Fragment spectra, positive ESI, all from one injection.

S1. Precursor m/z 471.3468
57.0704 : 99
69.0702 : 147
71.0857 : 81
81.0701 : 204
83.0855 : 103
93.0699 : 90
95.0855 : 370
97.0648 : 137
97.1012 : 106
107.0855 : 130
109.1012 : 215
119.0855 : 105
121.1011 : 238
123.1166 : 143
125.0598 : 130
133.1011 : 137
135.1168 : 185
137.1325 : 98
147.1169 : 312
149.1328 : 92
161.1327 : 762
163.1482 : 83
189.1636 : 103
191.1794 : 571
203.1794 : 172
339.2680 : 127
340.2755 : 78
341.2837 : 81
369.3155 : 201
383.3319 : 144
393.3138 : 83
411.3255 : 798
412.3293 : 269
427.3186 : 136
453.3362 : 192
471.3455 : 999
Likely formula C30H46O4 ([M+H]+, ion C30H47O4+). Likely class: Prenol lipids. (p = 0.85). RT 5.1 min.
Peak formulas, by exact mass: 57.0704: C4H9+; 69.0702: C5H9+; 71.0857: C5H11+; 81.0701: C6H9+; 83.0855: C6H11+; 93.0699: C7H9+; 95.0855: C7H11+; 97.0648: C6H9O+; 97.1012: C7H13+; 107.0855: C8H11+; 109.1012: C8H13+; 119.0855: C9H11+; 121.1011: C9H13+; 123.1166: C9H15+; 125.0598: C7H9O2+; 133.1011: C10H13+; 135.1168: C10H15+; 137.1325: C10H17+; 147.1169: C11H15+; 149.1328: C11H17+; 161.1327: C12H17+; 163.1482: C12H19+; 189.1636: C14H21+; 191.1794: C14H23+; 203.1794: C15H23+; 339.2680: C24H35O+; 341.2837: C24H37O+; 369.3155: C26H41O+; 383.3319: C27H43O+; 393.3138: C28H41O+; 411.3255: C28H43O2+; 427.3186: C28H43O3+; 453.3362: C30H45O3+; 471.3455: precursor

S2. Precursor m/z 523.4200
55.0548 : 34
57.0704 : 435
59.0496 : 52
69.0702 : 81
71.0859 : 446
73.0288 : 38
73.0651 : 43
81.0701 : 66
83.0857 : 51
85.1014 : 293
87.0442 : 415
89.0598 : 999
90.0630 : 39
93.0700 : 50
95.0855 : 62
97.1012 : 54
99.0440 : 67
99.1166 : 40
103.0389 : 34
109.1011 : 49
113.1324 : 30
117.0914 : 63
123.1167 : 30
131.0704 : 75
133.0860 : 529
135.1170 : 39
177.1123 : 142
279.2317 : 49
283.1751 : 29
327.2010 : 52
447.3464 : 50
Likely formula C28H58O8 ([M+H]+, ion C28H59O8+). (p = 0.96). RT 5.0 min.
Peak formulas, by exact mass: 57.0704: C4H9+; 59.0496: C3H7O+; 69.0702: C5H9+; 71.0859: C5H11+; 73.0651: C4H9O+; 81.0701: C6H9+; 83.0857: C6H11+; 85.1014: C6H13+; 87.0442: C4H7O2+; 93.0700: C7H9+; 95.0855: C7H11+; 97.1012: C7H13+; 99.0440: C5H7O2+; 99.1166: C7H15+; 109.1011: C8H13+; 117.0914: C6H13O2+; 131.0704: C6H11O3+; 279.2317: C18H31O2+; 327.2010: C14H31O8+
Structure candidates for C28H58O8 [M+H]+, most likely first: CCCCCCCCCCCCCCOCCOCCOCCOCCOCCOCCOCCO: 48%; CCCCCCCCCCCC(C)COCCOCCOCCOCCOCCOCCOCCO (in silico): 3%; not listed: 49%

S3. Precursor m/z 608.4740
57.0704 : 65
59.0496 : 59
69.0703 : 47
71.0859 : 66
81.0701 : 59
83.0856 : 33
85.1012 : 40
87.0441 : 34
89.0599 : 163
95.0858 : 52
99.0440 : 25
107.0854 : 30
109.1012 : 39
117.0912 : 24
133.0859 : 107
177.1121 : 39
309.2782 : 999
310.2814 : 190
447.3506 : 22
Likely formula C32H62O9 ([M+NH4]+, ion C32H66NO9+). (p = 0.97). RT 5.4 min.
Peak formulas, by exact mass: 57.0704: C4H9+; 59.0496: C3H7O+; 69.0703: C5H9+; 71.0859: C5H11+; 81.0701: C6H9+; 85.1012: C6H13+; 95.0858: C7H11+; 309.2782: C20H37O2+
Structure candidates for C32H62O9 [M+NH4]+, most likely first: CCCCCCCCC=CCCCCCCCC(=O)OCCOCCOCCOCCOCCOCCOCCO (in silico): 17%; not listed: 83%

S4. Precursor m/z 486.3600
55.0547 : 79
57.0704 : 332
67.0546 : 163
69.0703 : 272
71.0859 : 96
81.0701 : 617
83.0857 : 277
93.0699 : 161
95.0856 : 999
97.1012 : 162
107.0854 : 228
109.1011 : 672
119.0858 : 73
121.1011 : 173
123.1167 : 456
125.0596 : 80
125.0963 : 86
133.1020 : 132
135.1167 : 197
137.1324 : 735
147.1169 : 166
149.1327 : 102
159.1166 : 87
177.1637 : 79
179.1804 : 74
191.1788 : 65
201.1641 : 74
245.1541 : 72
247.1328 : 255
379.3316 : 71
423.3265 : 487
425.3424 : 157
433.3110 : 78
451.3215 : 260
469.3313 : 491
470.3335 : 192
Likely formula C30H44O4 ([M+NH4]+, ion C30H48NO4+). (p = 0.92). RT 5.3 min.
Peak formulas, by exact mass: 55.0547: C4H7+; 57.0704: C4H9+; 67.0546: C5H7+; 69.0703: C5H9+; 71.0859: C5H11+; 81.0701: C6H9+; 83.0857: C6H11+; 93.0699: C7H9+; 95.0856: C7H11+; 97.1012: C7H13+; 107.0854: C8H11+; 109.1011: C8H13+; 119.0858: C9H11+; 121.1011: C9H13+; 123.1167: C9H15+; 125.0596: C7H9O2+; 125.0963: C8H13O+; 133.1020: C10H13+; 135.1167: C10H15+; 137.1324: C10H17+; 147.1169: C11H15+; 149.1327: C11H17+; 159.1166: C12H15+; 177.1637: C13H21+; 179.1804: C13H23+; 191.1788: C14H23+; 201.1641: C15H21+; 245.1541: C16H21O2+; 247.1328: C15H19O3+; 423.3265: C29H43O2+; 425.3424: C29H45O2+; 433.3110: C30H41O2+; 451.3215: C30H43O3+; 469.3313: C30H45O4+

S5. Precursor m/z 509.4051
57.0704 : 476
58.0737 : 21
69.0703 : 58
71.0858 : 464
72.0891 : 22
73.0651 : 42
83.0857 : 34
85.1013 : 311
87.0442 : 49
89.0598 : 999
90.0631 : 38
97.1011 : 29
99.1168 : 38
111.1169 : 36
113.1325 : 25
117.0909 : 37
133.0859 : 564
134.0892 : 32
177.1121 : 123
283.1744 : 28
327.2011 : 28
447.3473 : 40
Likely formula C27H56O8 ([M+H]+, ion C27H57O8+). Likely class: Organooxygen compounds. (p = 0.99). RT 4.6 min.
Peak formulas, by exact mass: 57.0704: C4H9+; 69.0703: C5H9+; 71.0858: C5H11+; 73.0651: C4H9O+; 85.1013: C6H13+; 87.0442: C4H7O2+
Structure candidates for C27H56O8 [M+H]+, most likely first: CCCCCCCCCCCCCOCCOCCOCCOCCOCCOCCOCCO: 30%; CC(C)CCCCCCCCCCOCCOCCOCCOCCOCCOCCOCCO: 10%; not listed: 60%

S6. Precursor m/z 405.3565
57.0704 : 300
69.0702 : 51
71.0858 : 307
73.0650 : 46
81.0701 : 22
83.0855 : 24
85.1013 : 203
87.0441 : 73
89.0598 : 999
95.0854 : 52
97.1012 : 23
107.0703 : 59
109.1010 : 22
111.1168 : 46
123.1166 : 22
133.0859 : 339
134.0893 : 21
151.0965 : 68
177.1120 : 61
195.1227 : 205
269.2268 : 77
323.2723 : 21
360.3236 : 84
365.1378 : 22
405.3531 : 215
Likely formula C23H48O5 ([M+H]+, ion C23H49O5+). Likely class: Organooxygen compounds. (p = 0.98). RT 5.3 min.
Peak formulas, by exact mass: 57.0704: C4H9+; 69.0702: C5H9+; 71.0858: C5H11+; 73.0650: C4H9O+; 85.1013: C6H13+; 87.0441: C4H7O2+; 95.0854: C7H11+; 107.0703: C4H11O3+; 111.1168: C8H15+; 151.0965: C6H15O4+; 195.1227: C8H19O5+; 405.3531: precursor
Structure candidates for C23H48O5 [M+H]+, most likely first: 2-[2-[2-(2-pentadecoxyethoxy)ethoxy]ethoxy]ethanol, CCCCCCCCCCCCCCCOCCOCCOCCOCCO: 30%; CC(C)CCCC(C)CCCC(C)CCOCCOCCOCCOCCO: 4%; not listed: 66%

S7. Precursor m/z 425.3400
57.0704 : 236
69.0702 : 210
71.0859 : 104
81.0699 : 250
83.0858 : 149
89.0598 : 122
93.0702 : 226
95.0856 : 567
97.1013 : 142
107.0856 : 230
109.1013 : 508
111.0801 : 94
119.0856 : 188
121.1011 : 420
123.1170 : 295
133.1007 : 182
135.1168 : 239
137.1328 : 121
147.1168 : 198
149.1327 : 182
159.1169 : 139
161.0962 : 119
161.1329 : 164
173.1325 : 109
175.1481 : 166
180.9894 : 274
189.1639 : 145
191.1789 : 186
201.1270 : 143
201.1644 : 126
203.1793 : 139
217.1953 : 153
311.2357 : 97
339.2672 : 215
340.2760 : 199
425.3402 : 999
Composition C29H45O2+; not identified further. (p = 0.90). RT 5.4 min.
Peak formulas, by exact mass: 57.0704: C4H9+; 69.0702: C5H9+; 71.0859: C5H11+; 81.0699: C6H9+; 83.0858: C6H11+; 93.0702: C7H9+; 95.0856: C7H11+; 97.1013: C7H13+; 107.0856: C8H11+; 109.1013: C8H13+; 111.0801: C7H11O+; 119.0856: C9H11+; 121.1011: C9H13+; 123.1170: C9H15+; 133.1007: C10H13+; 135.1168: C10H15+; 137.1328: C10H17+; 147.1168: C11H15+; 149.1327: C11H17+; 159.1169: C12H15+; 161.0962: C11H13O+; 161.1329: C12H17+; 173.1325: C13H17+; 175.1481: C13H19+; 189.1639: C14H21+; 191.1789: C14H23+; 201.1270: C14H17O+; 201.1644: C15H21+; 203.1793: C15H23+; 217.1953: C16H25+; 311.2357: C22H31O+; 339.2672: C24H35O+; 340.2760: C24H36O+•; 425.3402: precursor

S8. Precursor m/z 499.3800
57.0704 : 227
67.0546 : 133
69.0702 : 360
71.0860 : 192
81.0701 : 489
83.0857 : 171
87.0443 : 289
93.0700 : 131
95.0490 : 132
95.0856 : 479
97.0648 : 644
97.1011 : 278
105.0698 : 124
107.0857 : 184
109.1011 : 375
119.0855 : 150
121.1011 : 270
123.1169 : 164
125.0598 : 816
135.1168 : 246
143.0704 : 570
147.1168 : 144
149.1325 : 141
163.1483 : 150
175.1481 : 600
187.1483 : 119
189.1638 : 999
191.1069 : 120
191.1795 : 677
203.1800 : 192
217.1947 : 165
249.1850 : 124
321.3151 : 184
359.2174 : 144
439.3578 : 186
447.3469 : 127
Composition C32H51O4+; not identified further. (p = 1.00). RT 5.2 min.
Peak formulas, by exact mass: 57.0704: C4H9+; 67.0546: C5H7+; 69.0702: C5H9+; 71.0860: C5H11+; 81.0701: C6H9+; 83.0857: C6H11+; 87.0443: C4H7O2+; 93.0700: C7H9+; 95.0490: C6H7O+; 95.0856: C7H11+; 97.0648: C6H9O+; 97.1011: C7H13+; 105.0698: C8H9+; 107.0857: C8H11+; 109.1011: C8H13+; 119.0855: C9H11+; 121.1011: C9H13+; 123.1169: C9H15+; 125.0598: C7H9O2+; 135.1168: C10H15+; 143.0704: C7H11O3+; 147.1168: C11H15+; 149.1325: C11H17+; 163.1483: C12H19+; 175.1481: C13H19+; 187.1483: C14H19+; 189.1638: C14H21+; 191.1069: C12H15O2+; 191.1795: C14H23+; 203.1800: C15H23+; 217.1947: C16H25+; 249.1850: C16H25O2+; 321.3151: C22H41O+; 439.3578: C30H47O2+; 447.3469: C28H47O4+

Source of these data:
Source: Homo sapiens
Instrument: Q Exactive
Study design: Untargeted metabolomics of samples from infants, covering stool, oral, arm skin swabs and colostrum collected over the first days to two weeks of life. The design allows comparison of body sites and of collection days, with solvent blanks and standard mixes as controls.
Run details: method: C18 reverse phase, positive ESI, Q Exactive; time: day 7; material: arm skin swab; extract: ethanol-water (9:1)
Tags: SEED, untargeted metabolomics, fecal
